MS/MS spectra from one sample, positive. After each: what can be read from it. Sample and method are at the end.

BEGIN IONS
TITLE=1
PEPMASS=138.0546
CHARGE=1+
78.034 6 C5H4N+ (loss of C2H4O2)
79.042 4 C5H5N+•
92.021 1
92.049 28 C6H6N+ (loss of CH2O2)
93.057 14 C6H7N+•
94.065 34 C6H8N+ (loss of CO2)
95.068 3
96.044 7 C5H6NO+ (loss of C2H2O)
108.043 1
110.060 17 C6H8NO+ (loss of CO)
111.062 1
119.035 1
136.039 3
138.055 100 C7H8NO2+ (precursor)
END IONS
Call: Ion formula C7H8NO2+; adduct and structure open. Likely class: Pyridines and derivatives. It comes off at 0.3 min.

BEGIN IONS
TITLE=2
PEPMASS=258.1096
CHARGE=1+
60.084 3
86.097 20
87.100 3
98.984 17 H4O4P+ (loss of C8H17NO2)
104.107 58 C5H14NO+ choline
105.109 3
124.961 3
125.000 100 C2H6O4P+ (loss of C6H15NO2)
126.004 3
143.011 3
166.063 4 C5H13NO3P+ from *P(=O)([O-])OCC[N+](C)(C)C
184.073 69 C5H15NO4P+ phosphocholine head group
258.108 9 C8H21NO6P+ (precursor)
END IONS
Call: Glycero-3-phosphocholine, C8H20NO6P, [M+H]+, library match (level 2). SMILES C[N+](C)(C)CCOP(=O)([O-])OCC(O)CO. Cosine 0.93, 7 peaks. It comes off at 0.3 min.

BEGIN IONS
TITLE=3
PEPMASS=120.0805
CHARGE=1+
77.039 17 C6H5+ (loss of C2H5N)
91.055 32 C7H7+ (loss of CH3N)
95.049 33
102.047 9
103.054 100 C8H7+ (loss of NH3)
104.057 16
105.044 74
106.046 5
118.065 6
120.080 18 C8H10N+ (precursor)
END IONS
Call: Ion formula C8H10N+; adduct and structure open. May be an in-source fragment. It comes off at 0.5 min.

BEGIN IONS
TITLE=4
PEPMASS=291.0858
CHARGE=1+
119.048 8 C8H7O+ (loss of C7H8O5)
123.043 75 C7H7O2+ (loss of C8H8O4)
135.045 4
139.039 100 C7H7O3+ (loss of C8H8O3)
140.044 11
147.044 32 C9H7O2+ (loss of C6H8O4)
161.060 21 C10H9O2+ (loss of C5H6O4)
163.040 6
165.053 7
179.071 5 C10H11O3+ (loss of C5H4O3)
182.994 4
189.055 8 C11H9O3+ (loss of C4H6O3)
201.008 12
207.065 14 C11H11O4+ (loss of C4H4O2)
END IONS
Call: [M+H]+ of epicatechin (C15H14O6); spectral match. Oc1cc(O)cc2c1CC(O)C(c1ccc(O)c(O)c1)O2 Ambiguous: 3`,4,4`,5,7-Pentahydroxyflavan (Oc1cc(O)c2c(c1)OC(c1ccc(O)c(O)c1)CC2O) fits too. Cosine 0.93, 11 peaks. It comes off at 0.9 min.

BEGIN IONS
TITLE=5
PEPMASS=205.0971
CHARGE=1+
115.054 16 C9H7+ (loss of C2H6N2O2)
117.059 12
118.065 89 C8H8N+ from *c1c[nH]c2ccccc12
119.068 5
130.065 18 C9H8N+ indolylmethyl (quinolinium)
132.081 32 C9H10N+ from *Cc1c[nH]c2ccccc12
142.065 24 C10H8N+ (loss of CH5NO2)
143.072 45 C10H9N+•
144.080 49 C10H10N+ (loss of CH3NO2)
146.060 100 C9H8NO+ (loss of C2H5NO)
147.063 8
159.091 16 C10H11N2+ tryptophan immonium
170.060 18 C11H8NO+ (loss of H2O + NH3)
188.071 16 C11H10NO2+ (loss of NH3)
END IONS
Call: [M+H]+, C11H12N2O2, NC(Cc1c[nH]c2ccccc12)C(=O)O, Tryptophan [level 2]. (Indoles and derivatives). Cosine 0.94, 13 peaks. It comes off at 1.0 min.

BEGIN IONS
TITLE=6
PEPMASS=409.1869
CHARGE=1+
132.079 2
144.080 5 C10H10N+
146.060 25 C9H8NO+
147.065 2
159.091 5 C10H11N2+
188.070 100 C11H10NO2+
189.074 12
205.096 23 C11H13N2O2+
206.100 3
END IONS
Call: Ion formula C22H25N4O4+; adduct and structure open. Likely class: Indoles and derivatives. It comes off at 1.0 min.
Candidates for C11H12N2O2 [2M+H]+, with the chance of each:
  Tryptophan, NC(Cc1c[nH]c2ccccc12)C(=O)O 0.30
  none of these 0.70

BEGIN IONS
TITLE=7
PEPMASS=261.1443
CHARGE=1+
84.045 100 C4H6NO+ (loss of C7H15NO4)
86.096 69 C5H12N+ (loss of C6H9NO5)
102.056 5
114.054 5 C5H8NO2+ (loss of C6H13NO3)
130.049 34 C5H8NO3+ (loss of C6H13NO2)
132.101 33 C6H14NO2+ (loss of C5H7NO3)
142.050 58 C6H8NO3+ (loss of C5H13NO2)
152.108 16
156.066 5 C7H10NO3+ (loss of C4H11NO2)
169.086 14 C9H13O3+ (loss of C2H8N2O2)
170.116 9
198.112 50 C10H16NO3+ (loss of CH5NO2)
199.113 6
244.118 18 C11H18NO5+ (loss of NH3)
END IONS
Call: [M+H]+ of C11H20N2O5: gamma-Glutamylleucine, CC(C)CC(NC(=O)CCC(N)C(=O)O)C(=O)O, or an isomer much like it. Likely class: Carboxylic acids and derivatives. It comes off at 1.1 min.
Candidates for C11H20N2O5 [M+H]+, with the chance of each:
  gamma-Glutamylleucine, CC(C)CC(NC(=O)CCC(N)C(=O)O)C(=O)O 0.48
  gamma-Glu-Ile, CCC(C)C(NC(=O)CCC(N)C(=O)O)C(=O)O 0.05
  CC(C)CC(NC(CCC(N)=O)C(=O)O)C(=O)O 0.04
  Glu-Leu, CC(C)CC(NC(=O)C(N)CCC(=O)O)C(=O)O 0.03
  none of these 0.40

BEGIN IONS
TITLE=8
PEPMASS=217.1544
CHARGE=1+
84.045 100 C4H6NO+ (loss of C6H15NO2)
88.110 7
102.055 13 C4H8NO2+ (loss of C6H13NO)
130.049 79 C5H8NO3+ (loss of C5H13N)
131.001 5
171.150 12 C9H19N2O+ (loss of CH2O2)
200.129 41 C10H18NO3+ (loss of NH3)
END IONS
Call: Ion C10H21N2O3+, likely [M+H]+ of C10H20N2O3; structure open. Likely class: Carboxylic acids and derivatives. It comes off at 1.5 min.
Candidates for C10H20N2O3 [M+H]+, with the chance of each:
  2-amino-5-oxo-5-(pentylamino)pentanoic acid, CCCCCNC(=O)CCC(N)C(=O)O 0.17
  CC(C)CCNC(=O)CCC(N)C(=O)O (in silico) 0.08
  2-amino-5-(2-methylbutylamino)-5-oxopentanoic acid, CCC(C)CNC(=O)CCC(N)C(=O)O (in silico) 0.05
  none of these 0.70

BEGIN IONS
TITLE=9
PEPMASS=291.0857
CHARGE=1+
111.044 6 C6H7O2+ (loss of C9H8O4)
119.049 7 C8H7O+ (loss of C7H8O5)
123.043 56 C7H7O2+ (loss of C8H8O4)
139.038 100 C7H7O3+ (loss of C8H8O3)
140.040 6
143.049 6 C10H7O+ (loss of C5H8O5)
147.043 29 C9H7O2+ (loss of C6H8O4)
151.042 6
161.059 17 C10H9O2+ (loss of C5H6O4)
163.040 4 C9H7O3+ (loss of C6H8O3)
165.055 7 C9H9O3+ (loss of C6H6O3)
179.068 6
189.056 8
207.064 12 C11H11O4+ (loss of C4H4O2)
END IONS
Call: [M+H]+ of epicatechin (C15H14O6); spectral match. Oc1cc(O)c2c(c1)OC(c1ccc(O)c(O)c1)C(O)C2 Alternative with the same formula: 3`,4,4`,5,7-Pentahydroxyflavan (Oc1cc(O)c2c(c1)OC(c1ccc(O)c(O)c1)CC2O). Belongs to Phenylpropanoids and polyketides > Flavonoids. It comes off at 1.7 min.

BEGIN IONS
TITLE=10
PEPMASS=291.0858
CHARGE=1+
119.049 6 C8H7O+ (loss of C7H8O5)
123.044 66 C7H7O2+ (loss of C8H8O4)
124.048 4
139.038 100 C7H7O3+ (loss of C8H8O3)
140.043 6
143.049 4 C10H7O+ (loss of C5H8O5)
147.043 33 C9H7O2+ (loss of C6H8O4)
148.046 2
161.060 18 C10H9O2+ (loss of C5H6O4)
163.038 4 C9H7O3+ (loss of C6H8O3)
165.055 9 C9H9O3+ (loss of C6H6O3)
179.070 6 C10H11O3+ (loss of C5H4O3)
189.053 5
207.065 14 C11H11O4+ (loss of C4H4O2)
END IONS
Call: epicatechin, C15H14O6, [M+H]+, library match (level 2). SMILES Oc1cc(O)c2c(c1)OC(c1ccc(O)c(O)c1)C(O)C2 Could also be 3`,4,4`,5,7-Pentahydroxyflavan (Oc1cc(O)c2c(c1)OC(c1ccc(O)c(O)c1)CC2O). It comes off at 3.1 min.

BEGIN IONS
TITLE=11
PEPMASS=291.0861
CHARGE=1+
111.046 4
119.049 10 C8H7O+ (loss of C7H8O5)
123.044 63 C7H7O2+ (loss of C8H8O4)
124.048 8
139.038 100 C7H7O3+ (loss of C8H8O3)
140.042 9
143.049 7 C10H7O+ (loss of C5H8O5)
147.043 27 C9H7O2+ (loss of C6H8O4)
148.046 4
161.059 13 C10H9O2+ (loss of C5H6O4)
165.055 6 C9H9O3+ (loss of C6H6O3)
179.065 7
189.051 4
207.065 14 C11H11O4+ (loss of C4H4O2)
END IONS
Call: [M+H]+ of epicatechin (C15H14O6); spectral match. Oc1cc(O)c2c(c1)OC(c1ccc(O)c(O)c1)C(O)C2 The spectrum does not separate it from 3`,4,4`,5,7-Pentahydroxyflavan (Oc1cc(O)c2c(c1)OC(c1ccc(O)c(O)c1)CC2O). It comes off at 3.1 min.

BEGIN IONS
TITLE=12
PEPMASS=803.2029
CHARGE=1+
145.027 6 C9H5O2+
177.054 100 C10H9O3+
178.057 11
195.065 2
303.049 75 C15H11O7+
304.054 11
321.094 6
339.109 13 C16H19O8+
340.112 3
END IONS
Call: Ion formula C37H39O20+; adduct and structure open. Likely class: Flavonoids. It comes off at 4.2 min.

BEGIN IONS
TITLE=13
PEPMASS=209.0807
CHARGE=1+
91.055 14
118.041 12 C8H6O+•
119.050 21
120.054 10
132.056 36 C9H8O+•
133.028 29 C8H5O2+ (loss of C3H8O2)
133.064 14 C9H9O+ (loss of C2H4O3)
139.073 10
147.044 19 C9H7O2+ coumaroyl acylium
148.051 56 C9H8O2+•
160.050 11
163.075 100 C10H11O2+ (loss of CH2O2)
176.045 11
191.071 70 C11H11O3+ (loss of H2O)
END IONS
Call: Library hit: 3,4-Dimethoxycinnamic acid; C11H12O4; [M+H]+; c1(OC)cc(C=CC(=O)O)ccc1OC. (Phenylpropanoids and polyketides > Cinnamic acids and derivatives). It comes off at 4.3 min.

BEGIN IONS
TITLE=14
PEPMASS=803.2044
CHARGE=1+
145.049 5 C6H9O4+
177.055 61 C10H9O3+
178.055 8
195.066 5 C10H11O4+
269.152 4 C18H21O2+
303.050 100 C15H11O7+
304.050 17
305.065 3
315.157 8 C19H23O4+
339.107 9 C16H19O8+
340.110 3
477.210 8 C25H33O9+
478.216 4
END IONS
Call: Ion C37H39O20+, likely [M+H]+ of C37H38O20; structure open. It comes off at 4.3 min.
Candidates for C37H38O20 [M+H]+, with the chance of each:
  COc1cc(C=CC(=O)OCC2OC(OC3C(Oc4c(-c5ccc(O)c(O)c5)oc5cc(O)cc(O)c5c4=O)OC(CO)C(O)C3O)C(O)C(O)C2O)ccc1O 0.18
  COc1cc(C=CC(=O)OCC2OC(Oc3c(-c4ccc(O)c(O)c4)oc4cc(O)cc(O)c4c3=O)C(OC3OC(CO)C(O)C(O)C3O)C(O)C2O)ccc1O 0.14
  COc1cc(C=CC(=O)OC2C(Oc3c(-c4ccc(O)c(O)c4)oc4cc(OC5OC(CO)C(O)C(O)C5O)cc(O)c4c3=O)OC(CO)C(O)C2O)ccc1O 0.04
  none of these 0.64

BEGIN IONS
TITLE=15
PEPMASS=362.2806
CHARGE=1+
72.080 3 C4H10N+
112.113 4 C7H14N+
129.138 2 C7H17N2+
139.100 3
147.117 7 C11H15+
246.186 4 C16H24NO+ (loss of C5H12N2O)
273.196 12 C17H25N2O+ (loss of C4H11NO)
274.181 7 C17H24NO2+ (loss of C4H12N2)
287.213 3 C18H27N2O+ (loss of C3H9NO)
291.204 7
344.271 13 C21H34N3O+ (loss of H2O)
345.253 12 C21H33N2O2+ (loss of NH3)
346.258 2
362.280 100 C21H36N3O2+ (precursor)
END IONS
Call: Best ion formula, uncertain: C21H36N3O2+. It comes off at 4.4 min.

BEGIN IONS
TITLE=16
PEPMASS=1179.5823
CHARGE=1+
127.040 14 C6H7O3+
145.049 23 C6H9O4+
163.059 22 C6H11O5+
187.061 17
205.071 100 C8H13O6+
381.319 13
421.347 88 C30H45O+
422.349 25
423.359 10 C30H47O+
439.357 99 C30H47O2+
440.359 27
457.366 34 C30H49O3+
615.392 10
643.421 15
END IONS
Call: Ion C56H91O26+, likely [M+H]+ of C56H90O26; structure open. It comes off at 4.6 min.

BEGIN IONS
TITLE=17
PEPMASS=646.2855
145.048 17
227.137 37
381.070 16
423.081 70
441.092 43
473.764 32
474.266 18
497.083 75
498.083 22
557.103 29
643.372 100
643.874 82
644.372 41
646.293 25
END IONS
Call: No confident match or formula. It comes off at 4.7 min.

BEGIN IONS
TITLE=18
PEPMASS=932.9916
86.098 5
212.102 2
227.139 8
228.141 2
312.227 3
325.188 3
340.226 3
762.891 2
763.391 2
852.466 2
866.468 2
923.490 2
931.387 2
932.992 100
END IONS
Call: No confident match or formula. It comes off at 4.7 min.

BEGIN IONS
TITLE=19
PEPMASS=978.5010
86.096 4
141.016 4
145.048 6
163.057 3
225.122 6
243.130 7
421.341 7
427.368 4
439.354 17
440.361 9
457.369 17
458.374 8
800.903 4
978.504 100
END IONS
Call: No confident match or formula. It comes off at 4.9 min.

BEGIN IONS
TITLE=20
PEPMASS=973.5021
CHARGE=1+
141.018 97 C6H5O4+
145.050 13 C6H9O4+
159.029 76 C6H7O5+
163.060 15 C6H11O5+
177.039 55 C6H9O6+
203.179 20 C15H23+
217.196 13 C16H25+
317.050 17 C12H13O10+
335.060 16 C12H15O11+
353.072 28 C12H17O12+
423.363 100 C30H47O+
424.365 30
441.373 80 C30H49O2+
442.376 27
END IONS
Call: Ion C48H77O20+, likely [M+H]+ of C48H76O20; structure open. It comes off at 5.7 min.

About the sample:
Source given for the study: food metagenome
MS platform: maXis
Extract: ethanol-water (19:1)
Material: Peas_cowpeas_field_peas_or_blackeye_peas_not_dried_cooked_NS_as_to_form_NS_as_to_fat_added_in_cooking
Food category: food_source_plant
Method: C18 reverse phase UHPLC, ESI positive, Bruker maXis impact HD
Setting: solid material, frozen
Title: GFOP - Food - Beverage - Data set 1
